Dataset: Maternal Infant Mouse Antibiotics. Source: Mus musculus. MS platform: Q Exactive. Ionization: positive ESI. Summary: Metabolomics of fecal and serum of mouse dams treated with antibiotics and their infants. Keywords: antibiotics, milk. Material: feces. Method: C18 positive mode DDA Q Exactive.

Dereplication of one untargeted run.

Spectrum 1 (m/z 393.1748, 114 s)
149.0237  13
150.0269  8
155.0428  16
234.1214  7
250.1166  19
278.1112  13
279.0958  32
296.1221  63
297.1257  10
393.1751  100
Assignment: Ion C16H26N4NaO6+, likely [M+Na]+ of C16H26N4O6; structure open.
Peaks: 393.1751 C16H26N4NaO6+ precursor; 296.1221 C11H19N3NaO5+; 279.0958 C11H16N2NaO5+; 278.1112 C11H17N3NaO4+; 250.1166 C10H17N3NaO3+; 234.1214 C10H17N3NaO2+; 155.0428 C4H8N2NaO3+; 150.0269 C4H5N3NaO2+; 149.0237 C8H5O3+

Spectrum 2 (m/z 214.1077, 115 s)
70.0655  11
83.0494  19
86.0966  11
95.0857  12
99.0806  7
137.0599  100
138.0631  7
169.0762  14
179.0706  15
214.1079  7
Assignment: Ion C10H16NO4+, likely [M+NH4]+ of C10H12O4; structure open.
Peaks: 214.1079 C10H16NO4+ precursor; 179.0706 C10H11O3+; 137.0599 C8H9O2+; 99.0806 C6H11O+; 95.0857 C7H11+; 83.0494 C5H7O+

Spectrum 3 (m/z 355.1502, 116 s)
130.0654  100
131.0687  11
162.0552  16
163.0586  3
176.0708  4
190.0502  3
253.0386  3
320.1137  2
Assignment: Ion C16H23N2O7+, likely [M+NH4]+ of C16H19NO7; structure open.
Peaks: 162.0552 C9H8NO2+; 130.0654 C9H8N+
Ranked candidates for C16H19NO7 [M+NH4]+: 1-DL-(Indole-3-acetyl)-myo-inositol, O=C(Cc1c[nH]c2ccccc12)OC1C(O)C(O)C(O)C(O)C1O, p=48%; Iaa-glucose, O=C(Cc1c[nH]c2ccccc12)OC1OC(CO)C(O)C(O)C1O, p=3%; none of these, p=49%

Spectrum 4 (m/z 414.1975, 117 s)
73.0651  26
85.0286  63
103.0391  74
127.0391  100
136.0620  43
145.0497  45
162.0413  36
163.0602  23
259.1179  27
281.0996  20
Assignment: Ion C16H32NO11+, likely [M+NH4]+ of C16H28O11; structure open.
Peaks: 163.0602 C6H11O5+; 145.0497 C6H9O4+; 127.0391 C6H7O3+; 103.0391 C4H7O3+; 85.0286 C4H5O2+; 73.0651 C4H9O+

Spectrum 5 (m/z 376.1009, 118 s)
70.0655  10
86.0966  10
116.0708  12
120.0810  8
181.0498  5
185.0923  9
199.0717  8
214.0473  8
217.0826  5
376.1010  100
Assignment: Ion formula C16H19NNaO8+; adduct and structure open. This ion alone may not settle the call.
Peaks: 376.1010 C16H19NNaO8+ precursor; 214.0473 C10H9NNaO3+; 181.0498 C9H9O4+; 120.0810 C8H10N+; 116.0708 C5H10NO2+; 86.0966 C5H12N+; 70.0655 C4H8N+

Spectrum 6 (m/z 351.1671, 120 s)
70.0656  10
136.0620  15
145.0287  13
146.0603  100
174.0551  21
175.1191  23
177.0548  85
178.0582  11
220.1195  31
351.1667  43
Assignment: Ion C16H23N4O5+, likely [M+H]+ of C16H22N4O5; structure open.
Peaks: 351.1667 C16H23N4O5+ precursor; 177.0548 C10H9O3+; 175.1191 C6H15N4O2+; 174.0551 C10H8NO2+; 146.0603 C9H8NO+; 145.0287 C9H5O2+; 70.0656 C4H8N+
Ranked candidates for C16H22N4O5 [M+H]+: COc1cc(C=CC(=O)NC(CCCNC(=N)N)C(=O)O)ccc1O (in silico), p=15%; COC(=Cc1ccc(O)cc1)C(=O)NC(=N)NCCCC(N)C(=O)O, p=6%; COc1cc(C=CC(=O)O)ccc1OC(=O)C(N)CCCN=C(N)N, p=3%; none of these, p=76%

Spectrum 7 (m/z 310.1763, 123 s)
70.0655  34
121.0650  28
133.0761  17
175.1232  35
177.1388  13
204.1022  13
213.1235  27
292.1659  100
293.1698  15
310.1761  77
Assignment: Ion formula probably C15H24N3O4+.
Peaks: 310.1761 C15H24N3O4+ precursor; 292.1659 C15H22N3O3+; 213.1235 C10H17N2O3+; 204.1022 C12H14NO2+; 177.1388 C11H17N2+; 175.1232 C11H15N2+; 133.0761 C8H9N2+; 121.0650 C8H9O+; 70.0655 C4H8N+

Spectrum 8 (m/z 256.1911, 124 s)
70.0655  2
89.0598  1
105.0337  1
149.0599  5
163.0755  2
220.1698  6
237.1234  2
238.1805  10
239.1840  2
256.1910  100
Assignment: Ion C14H26NO3+, likely [M+H]+ of C14H25NO3; structure open.
Peaks: 256.1910 C14H26NO3+ precursor; 238.1805 C14H24NO2+; 220.1698 C14H22NO+; 105.0337 C7H5O+; 70.0655 C4H8N+

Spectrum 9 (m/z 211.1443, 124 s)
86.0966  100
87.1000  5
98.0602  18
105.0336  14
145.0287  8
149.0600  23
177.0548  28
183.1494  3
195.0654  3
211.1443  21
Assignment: Ion formula C11H19N2O2+; adduct and structure open. Possibly formed in the source.
Peaks: 211.1443 C11H19N2O2+ precursor; 105.0336 C7H5O+; 98.0602 C5H8NO+; 86.0966 C5H12N+

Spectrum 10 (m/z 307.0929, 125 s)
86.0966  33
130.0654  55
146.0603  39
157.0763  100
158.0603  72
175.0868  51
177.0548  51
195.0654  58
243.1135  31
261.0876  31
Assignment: Ion formula probably C14H15N2O6+.
Peaks: 261.0876 C13H13N2O4+; 195.0654 C10H11O4+; 177.0548 C10H9O3+; 175.0868 C10H11N2O+; 158.0603 C10H8NO+; 157.0763 C10H9N2+; 146.0603 C9H8NO+; 130.0654 C9H8N+

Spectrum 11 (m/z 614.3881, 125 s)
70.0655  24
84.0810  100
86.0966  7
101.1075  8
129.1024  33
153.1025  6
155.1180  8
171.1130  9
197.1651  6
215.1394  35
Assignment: Ion C28H52N7O8+, likely [M+H]+ of C28H51N7O8; structure open. Likely class: Polypeptides.
Peaks: 215.1394 C10H19N2O3+; 197.1651 C11H21N2O+; 171.1130 C8H15N2O2+; 155.1180 C8H15N2O+; 153.1025 C8H13N2O+; 129.1024 C6H13N2O+; 101.1075 C5H13N2+; 86.0966 C5H12N+; 84.0810 C5H10N+; 70.0655 C4H8N+

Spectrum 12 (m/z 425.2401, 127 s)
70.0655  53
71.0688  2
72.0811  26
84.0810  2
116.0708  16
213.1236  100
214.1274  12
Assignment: Ion formula C20H33N4O6+; adduct and structure open. Likely class: Polypeptides.
Peaks: 213.1236 C10H17N2O3+; 116.0708 C5H10NO2+; 72.0811 C4H10N+; 70.0655 C4H8N+

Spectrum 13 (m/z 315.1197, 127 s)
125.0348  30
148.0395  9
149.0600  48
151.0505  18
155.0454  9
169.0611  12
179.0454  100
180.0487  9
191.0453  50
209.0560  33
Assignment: Ion C13H19N2O7+, likely [M+H]+ of C13H18N2O7; structure open.
Peaks: 209.0560 C9H9N2O4+; 179.0454 C8H7N2O3+; 169.0611 C7H9N2O3+; 155.0454 C6H7N2O3+; 151.0505 C7H7N2O2+; 149.0600 C9H9O2+; 148.0395 C8H6NO2+; 125.0348 C5H5N2O2+

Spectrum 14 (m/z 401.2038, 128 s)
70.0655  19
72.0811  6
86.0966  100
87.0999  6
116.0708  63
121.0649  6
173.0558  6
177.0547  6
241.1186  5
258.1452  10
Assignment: Ion C17H29N4O7+, likely [M+H]+ of C17H28N4O7; structure open.
Peaks: 258.1452 C11H20N3O4+; 241.1186 C11H17N2O4+; 177.0547 C10H9O3+; 173.0558 C6H9N2O4+; 121.0649 C8H9O+; 116.0708 C5H10NO2+; 86.0966 C5H12N+; 72.0811 C4H10N+; 70.0655 C4H8N+

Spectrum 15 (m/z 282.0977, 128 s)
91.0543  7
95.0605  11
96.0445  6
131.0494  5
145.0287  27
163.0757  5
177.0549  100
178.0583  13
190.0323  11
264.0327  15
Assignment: Ion formula C13H16NO6+; adduct and structure open.
Peaks: 177.0549 C10H9O3+; 163.0757 C10H11O2+; 145.0287 C9H5O2+; 131.0494 C9H7O+; 96.0445 C5H6NO+; 91.0543 C7H7+

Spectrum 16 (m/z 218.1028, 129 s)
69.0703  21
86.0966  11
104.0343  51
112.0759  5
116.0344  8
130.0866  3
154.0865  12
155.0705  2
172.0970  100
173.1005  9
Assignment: Ion C9H16NO5+, likely [M+H]+ of C9H15NO5; structure open.
Peaks: 172.0970 C8H14NO3+; 154.0865 C8H12NO2+; 116.0344 C4H6NO3+; 112.0759 C6H10NO+; 104.0343 C3H6NO3+; 86.0966 C5H12N+; 69.0703 C5H9+
Ranked candidates for C9H15NO5 [M+H]+: 2-[(2-carboxyacetyl)amino]-3-methylpentanoic acid, CCC(C)C(NC(=O)CC(=O)O)C(=O)O (in silico), p=19%; none of these, p=81%

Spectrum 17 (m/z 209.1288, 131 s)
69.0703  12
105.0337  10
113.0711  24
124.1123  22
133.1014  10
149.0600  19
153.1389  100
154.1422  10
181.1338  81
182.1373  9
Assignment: Ion formula C11H17N2O2+; adduct and structure open.
Peaks: 181.1338 C10H17N2O+; 153.1389 C9H17N2+; 149.0600 C9H9O2+; 133.1014 C10H13+; 124.1123 C8H14N+; 113.0711 C5H9N2O+; 105.0337 C7H5O+; 69.0703 C5H9+

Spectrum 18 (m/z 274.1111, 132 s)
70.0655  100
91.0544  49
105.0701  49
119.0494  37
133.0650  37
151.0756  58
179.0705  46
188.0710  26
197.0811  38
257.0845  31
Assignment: Ion formula C12H20NO4S+; adduct and structure open.
Peaks: 257.0845 C12H17O4S+; 197.0811 C10H13O4+; 188.0710 C11H10NO2+; 179.0705 C10H11O3+; 151.0756 C9H11O2+; 133.0650 C9H9O+; 119.0494 C8H7O+; 105.0701 C8H9+; 91.0544 C7H7+; 70.0655 C4H8N+

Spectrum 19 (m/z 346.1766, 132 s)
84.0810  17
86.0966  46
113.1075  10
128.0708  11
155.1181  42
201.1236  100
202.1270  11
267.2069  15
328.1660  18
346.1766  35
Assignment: Ion formula probably C18H24N3O4+.
Peaks: 346.1766 C18H24N3O4+ precursor; 328.1660 C18H22N3O3+; 201.1236 C9H17N2O3+; 155.1181 C8H15N2O+; 128.0708 C6H10NO2+; 113.1075 C6H13N2+; 86.0966 C5H12N+; 84.0810 C5H10N+
Ranked candidates for C18H23N3O4 [M+H]+: CC(=O)NC(CCCCNCC(=O)c1c[nH]c2ccccc12)C(=O)O (in silico), p=16%; none of these, p=84%

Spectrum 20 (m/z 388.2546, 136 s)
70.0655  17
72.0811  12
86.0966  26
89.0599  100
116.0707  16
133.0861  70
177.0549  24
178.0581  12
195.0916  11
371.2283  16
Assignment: Ion formula C16H38NO9+; adduct and structure open. Likely class: Organooxygen compounds.
Peaks: 371.2283 C16H35O9+; 177.0549 C10H9O3+; 133.0861 C6H13O3+; 89.0599 C4H9O2+

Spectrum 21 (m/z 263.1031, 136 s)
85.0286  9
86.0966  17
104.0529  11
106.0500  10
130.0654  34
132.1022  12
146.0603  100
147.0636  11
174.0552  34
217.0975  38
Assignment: Ion C13H15N2O4+, likely [M+H]+ of C13H14N2O4; structure open. Likely class: Carboxylic acids and derivatives.
Peaks: 217.0975 C12H13N2O2+; 174.0552 C10H8NO2+; 146.0603 C9H8NO+; 130.0654 C9H8N+; 106.0500 C3H8NO3+; 85.0286 C4H5O2+
Ranked candidates for C13H14N2O4 [M+H]+: 2-[[2-(6-hydroxy-1H-indol-3-yl)acetyl]amino]propanoic acid, CC(NC(=O)Cc1c[nH]c2cc(O)ccc12)C(=O)O, p=10%; none of these, p=90%

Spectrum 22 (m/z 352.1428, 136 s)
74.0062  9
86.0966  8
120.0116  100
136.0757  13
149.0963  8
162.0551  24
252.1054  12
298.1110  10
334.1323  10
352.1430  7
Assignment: Ion C14H26NO7S+, likely [M+H]+ of C14H25NO7S; structure open.
Peaks: 352.1430 C14H26NO7S+ precursor; 334.1323 C14H24NO6S+; 298.1110 C14H20NO4S+; 252.1054 C13H18NO2S+; 162.0551 C9H8NO2+; 149.0963 C10H13O+; 136.0757 C8H10NO+; 120.0116 C3H6NO2S+; 86.0966 C5H12N+; 74.0062 C2H4NS+

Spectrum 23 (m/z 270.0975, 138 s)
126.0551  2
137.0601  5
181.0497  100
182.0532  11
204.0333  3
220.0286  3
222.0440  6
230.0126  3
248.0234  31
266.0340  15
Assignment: Ion formula C12H16NO6+; adduct and structure open. This ion alone may not settle the call.
Peaks: 181.0497 C9H9O4+; 137.0601 C8H9O2+

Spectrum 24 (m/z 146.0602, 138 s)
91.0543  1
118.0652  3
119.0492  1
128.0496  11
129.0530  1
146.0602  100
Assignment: Ion formula C9H8NO+; adduct and structure open. Possibly formed in the source.
Peaks: 146.0602 C9H8NO+ precursor; 128.0496 C9H6N+; 119.0492 C8H7O+; 118.0652 C8H8N+; 91.0543 C7H7+

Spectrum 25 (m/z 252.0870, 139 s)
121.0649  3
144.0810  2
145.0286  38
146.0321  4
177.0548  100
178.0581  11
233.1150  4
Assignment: Ion formula C12H14NO5+; adduct and structure open.
Peaks: 177.0548 C10H9O3+; 145.0286 C9H5O2+

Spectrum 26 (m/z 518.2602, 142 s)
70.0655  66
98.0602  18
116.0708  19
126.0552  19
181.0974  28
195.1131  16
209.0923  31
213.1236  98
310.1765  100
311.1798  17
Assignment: Ion C25H36N5O7+, likely [M+H]+ of C25H35N5O7; structure open.
Peaks: 310.1765 C15H24N3O4+; 213.1236 C10H17N2O3+; 209.0923 C10H13N2O3+; 195.1131 C10H15N2O2+; 181.0974 C9H13N2O2+; 126.0552 C6H8NO2+; 116.0708 C5H10NO2+; 98.0602 C5H8NO+; 70.0655 C4H8N+

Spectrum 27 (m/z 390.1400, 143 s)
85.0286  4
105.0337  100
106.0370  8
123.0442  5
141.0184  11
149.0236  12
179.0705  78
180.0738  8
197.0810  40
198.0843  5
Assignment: Ion C16H24NO10+, likely [M+NH4]+ of C16H20O10; structure open. Likely class: Organooxygen compounds.
Peaks: 197.0810 C10H13O4+; 179.0705 C10H11O3+; 149.0236 C8H5O3+; 141.0184 C6H5O4+; 123.0442 C7H7O2+; 105.0337 C7H5O+
Ranked candidates for C16H20O10 [M+NH4]+: O=C(OCC(O)COC1OC(C(=O)O)C(O)C(O)C1O)c1ccccc1, p=18%; O=C(OCC(CO)OC1OC(C(=O)O)C(O)C(O)C1O)c1ccccc1 (in silico), p=12%; none of these, p=70%

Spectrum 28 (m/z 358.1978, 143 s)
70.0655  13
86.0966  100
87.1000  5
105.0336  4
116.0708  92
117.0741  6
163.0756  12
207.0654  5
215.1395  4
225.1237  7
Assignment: Ion C16H28N3O6+, likely [M+H]+ of C16H27N3O6; structure open. Likely class: Carboxylic acids and derivatives.
Peaks: 225.1237 C11H17N2O3+; 215.1395 C10H19N2O3+; 163.0756 C10H11O2+; 116.0708 C5H10NO2+; 105.0336 C7H5O+; 86.0966 C5H12N+; 70.0655 C4H8N+
Ranked candidates for C16H27N3O6 [M+H]+: CCC(C)C(NC(=O)C(CO)NC(C)=O)C(=O)N1CCCC1C(=O)O (in silico), p=12%; none of these, p=88%

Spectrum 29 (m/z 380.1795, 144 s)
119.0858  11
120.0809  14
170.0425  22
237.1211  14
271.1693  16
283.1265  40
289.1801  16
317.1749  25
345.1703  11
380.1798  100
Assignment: Ion C16H27N3NaO6+, likely [M+Na]+ of C16H27N3O6; structure open.
Peaks: 380.1798 C16H27N3NaO6+ precursor; 283.1265 C11H20N2NaO5+; 237.1211 C10H18N2NaO3+; 170.0425 C5H9NNaO4+; 120.0809 C8H10N+; 119.0858 C9H11+

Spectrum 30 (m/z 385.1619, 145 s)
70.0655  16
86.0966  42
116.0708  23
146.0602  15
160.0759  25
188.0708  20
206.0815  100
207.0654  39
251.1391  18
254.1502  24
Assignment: Ion C17H25N2O8+, likely [M+NH4]+ of C17H21NO8; structure open.
Peaks: 251.1391 C13H19N2O3+; 207.0654 C11H11O4+; 206.0815 C11H12NO3+; 188.0708 C11H10NO2+; 160.0759 C10H10NO+; 146.0602 C9H8NO+; 116.0708 C5H10NO2+; 86.0966 C5H12N+; 70.0655 C4H8N+

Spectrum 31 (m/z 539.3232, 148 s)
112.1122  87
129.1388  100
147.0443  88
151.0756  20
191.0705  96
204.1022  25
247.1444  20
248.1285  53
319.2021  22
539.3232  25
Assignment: Ion C30H43N4O5+, likely [M+H]+ of C30H42N4O5; structure open.
Peaks: 539.3232 C30H43N4O5+ precursor; 319.2021 C18H27N2O3+; 248.1285 C14H18NO3+; 247.1444 C14H19N2O2+; 204.1022 C12H14NO2+; 191.0705 C11H11O3+; 151.0756 C9H11O2+; 147.0443 C9H7O2+; 129.1388 C7H17N2+; 112.1122 C7H14N+
Ranked candidates for C30H42N4O5 [M+H]+: COc1ccc(C=CC(=O)N2CCCCNCCCNC(c3ccc(O)cc3)CC(=O)NCCC2)cc1OC (in silico), p=13%; none of these, p=87%

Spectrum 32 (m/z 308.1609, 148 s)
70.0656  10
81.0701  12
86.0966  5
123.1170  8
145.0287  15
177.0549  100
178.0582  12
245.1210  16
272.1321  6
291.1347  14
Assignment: Ion C15H22N3O4+, likely [M+H]+ of C15H21N3O4; structure open.
Peaks: 291.1347 C15H19N2O4+; 177.0549 C10H9O3+; 145.0287 C9H5O2+; 123.1170 C9H15+; 86.0966 C5H12N+; 81.0701 C6H9+; 70.0656 C4H8N+
Ranked candidates for C15H21N3O4 [M+H]+: COc1cc(C=CC(=O)NCCCCNC(N)=O)ccc1O, p=47%; none of these, p=53%

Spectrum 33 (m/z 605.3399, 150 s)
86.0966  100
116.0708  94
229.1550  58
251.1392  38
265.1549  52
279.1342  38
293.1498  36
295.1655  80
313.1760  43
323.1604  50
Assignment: Ion C27H49N4O11+, likely [M+H]+ of C27H48N4O11; structure open. Likely class: Carboxylic acids and derivatives.
Peaks: 323.1604 C16H23N2O5+; 313.1760 C15H25N2O5+; 295.1655 C15H23N2O4+; 293.1498 C15H21N2O4+; 279.1342 C14H19N2O4+; 265.1549 C14H21N2O3+; 251.1392 C13H19N2O3+; 229.1550 C11H21N2O3+; 116.0708 C5H10NO2+; 86.0966 C5H12N+

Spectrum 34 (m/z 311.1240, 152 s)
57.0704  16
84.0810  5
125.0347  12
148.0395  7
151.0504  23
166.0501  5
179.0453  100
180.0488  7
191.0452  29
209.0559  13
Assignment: Ion formula C14H19N2O6+; adduct and structure open.
Peaks: 209.0559 C9H9N2O4+; 191.0452 C9H7N2O3+; 179.0453 C8H7N2O3+; 166.0501 C8H8NO3+; 151.0504 C7H7N2O2+; 148.0395 C8H6NO2+; 125.0347 C5H5N2O2+; 84.0810 C5H10N+; 57.0704 C4H9+

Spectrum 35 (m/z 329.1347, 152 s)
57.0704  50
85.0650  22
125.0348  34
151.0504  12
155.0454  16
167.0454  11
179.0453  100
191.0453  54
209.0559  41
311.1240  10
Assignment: Ion C14H21N2O7+, likely [M+H]+ of C14H20N2O7; structure open.
Peaks: 311.1240 C14H19N2O6+; 209.0559 C9H9N2O4+; 179.0453 C8H7N2O3+; 167.0454 C7H7N2O3+; 155.0454 C6H7N2O3+; 151.0504 C7H7N2O2+; 125.0348 C5H5N2O2+; 85.0650 C5H9O+; 57.0704 C4H9+

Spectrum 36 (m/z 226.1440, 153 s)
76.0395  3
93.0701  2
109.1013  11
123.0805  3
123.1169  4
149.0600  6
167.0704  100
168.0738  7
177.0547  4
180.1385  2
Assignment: Ion formula C12H20NO3+; adduct and structure open. Likely class: Carboxylic acids and derivatives.
Peaks: 167.0704 C9H11O3+; 149.0600 C9H9O2+; 109.1013 C8H13+

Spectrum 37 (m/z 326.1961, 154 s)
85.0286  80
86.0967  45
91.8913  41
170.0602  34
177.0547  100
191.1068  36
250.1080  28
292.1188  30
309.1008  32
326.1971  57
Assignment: Lipid: CAR 10:3;O (C17H27NO5, [M+H]+). The places of the oxygens and of any double bond are not determined.
Peaks: 326.1971 C17H28NO5+ precursor; 191.1068 C12H15O2+; 177.0547 C10H9O3+; 170.0602 C11H8NO+; 86.0967 C5H12N+; 85.0286 C4H5O2+

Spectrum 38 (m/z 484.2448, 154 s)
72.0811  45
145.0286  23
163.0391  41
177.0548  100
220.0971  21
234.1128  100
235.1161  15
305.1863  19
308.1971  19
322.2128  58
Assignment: Ion formula C26H34N3O6+; adduct and structure open.
Peaks: 322.2128 C17H28N3O3+; 308.1971 C16H26N3O3+; 305.1863 C17H25N2O3+; 234.1128 C13H16NO3+; 220.0971 C12H14NO3+; 177.0548 C10H9O3+; 163.0391 C9H7O3+; 145.0286 C9H5O2+; 72.0811 C4H10N+
